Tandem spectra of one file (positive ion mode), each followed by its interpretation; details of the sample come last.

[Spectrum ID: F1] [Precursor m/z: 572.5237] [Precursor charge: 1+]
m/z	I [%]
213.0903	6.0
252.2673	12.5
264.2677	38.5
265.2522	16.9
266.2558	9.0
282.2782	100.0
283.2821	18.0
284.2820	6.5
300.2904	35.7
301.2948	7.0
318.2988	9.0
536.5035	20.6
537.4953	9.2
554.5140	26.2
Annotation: The ion is C34H70NO5+. Estimated probability 1.00. It comes off at 10.1 min.
Peak formulas, by exact mass: m/z 252.2673 C17H34N+; m/z 264.2677 C18H34N+; m/z 265.2522 C18H33O+; m/z 282.2782 C18H36NO+; m/z 300.2904 C18H38NO2+; m/z 318.2988 C18H40NO3+; m/z 536.5035 C34H66NO3+ (loss of 2 H2O); m/z 554.5140 C34H68NO4+ (loss of H2O)

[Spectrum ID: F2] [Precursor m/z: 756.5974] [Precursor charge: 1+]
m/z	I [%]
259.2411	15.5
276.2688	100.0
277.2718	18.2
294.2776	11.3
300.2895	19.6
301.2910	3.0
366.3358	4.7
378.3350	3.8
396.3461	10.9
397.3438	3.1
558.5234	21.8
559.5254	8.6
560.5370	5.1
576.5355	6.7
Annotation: Ion C43H82NO9+, likely [M+H]+ of C43H81NO9; structure open. Likely class: Sphingolipids. Estimated probability 1.00. It comes off at 10.2 min.
Peak formulas, by exact mass: m/z 259.2411 C19H31+; m/z 276.2688 C19H34N+; m/z 294.2776 C19H36NO+; m/z 300.2895 C18H38NO2+; m/z 366.3358 C23H44NO2+; m/z 396.3461 C24H46NO3+; m/z 558.5234 C37H68NO2+; m/z 560.5370 C37H70NO2+; m/z 576.5355 C37H70NO3+

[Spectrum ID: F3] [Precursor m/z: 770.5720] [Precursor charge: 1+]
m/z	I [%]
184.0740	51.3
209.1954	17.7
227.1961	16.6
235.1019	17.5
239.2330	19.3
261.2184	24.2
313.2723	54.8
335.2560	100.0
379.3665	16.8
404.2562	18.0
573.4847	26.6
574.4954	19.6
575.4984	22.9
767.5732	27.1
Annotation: Formula only (level 4): ion C43H81NO8P+; adduct uncertain. It comes off at 10.3 min.
Peak formulas, by exact mass: m/z 184.0740 C5H15NO4P+; m/z 313.2723 C19H37O3+; m/z 573.4847 C37H65O4+

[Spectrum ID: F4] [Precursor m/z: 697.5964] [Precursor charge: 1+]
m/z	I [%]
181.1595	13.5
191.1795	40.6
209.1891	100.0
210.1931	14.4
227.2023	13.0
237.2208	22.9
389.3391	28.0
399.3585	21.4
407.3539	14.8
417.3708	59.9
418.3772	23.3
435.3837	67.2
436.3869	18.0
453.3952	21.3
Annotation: Ion C42H81O7+, likely [M+H]+ of C42H80O7; structure open. Estimated probability 0.95. It comes off at 10.6 min.
Peak formulas, by exact mass: m/z 181.1595 C12H21O+; m/z 191.1795 C14H23+; m/z 209.1891 C14H25O+; m/z 237.2208 C16H29O+; m/z 435.3837 C28H51O3+; m/z 453.3952 C28H53O4+

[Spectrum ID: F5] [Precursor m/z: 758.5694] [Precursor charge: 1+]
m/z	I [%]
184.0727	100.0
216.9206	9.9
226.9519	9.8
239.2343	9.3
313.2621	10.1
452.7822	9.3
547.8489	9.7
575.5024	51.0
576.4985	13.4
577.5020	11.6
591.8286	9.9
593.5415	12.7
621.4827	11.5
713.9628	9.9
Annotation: The ion is C42H81NO8P+. Likely class: Glycerophospholipids. Estimated probability 1.00. It comes off at 12.2 min.
Peak formulas, by exact mass: m/z 184.0727 C5H15NO4P+; m/z 575.5024 C37H67O4+; m/z 576.4985 C36H66NO4+; m/z 621.4827 C34H70O7P+

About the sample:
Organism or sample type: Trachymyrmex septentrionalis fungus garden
Instrument: maXis
Method: C18 reversed phase, ESI, maXis Q-TOF
Material: fungus garden
Extract: dichloromethane/methanol
Project: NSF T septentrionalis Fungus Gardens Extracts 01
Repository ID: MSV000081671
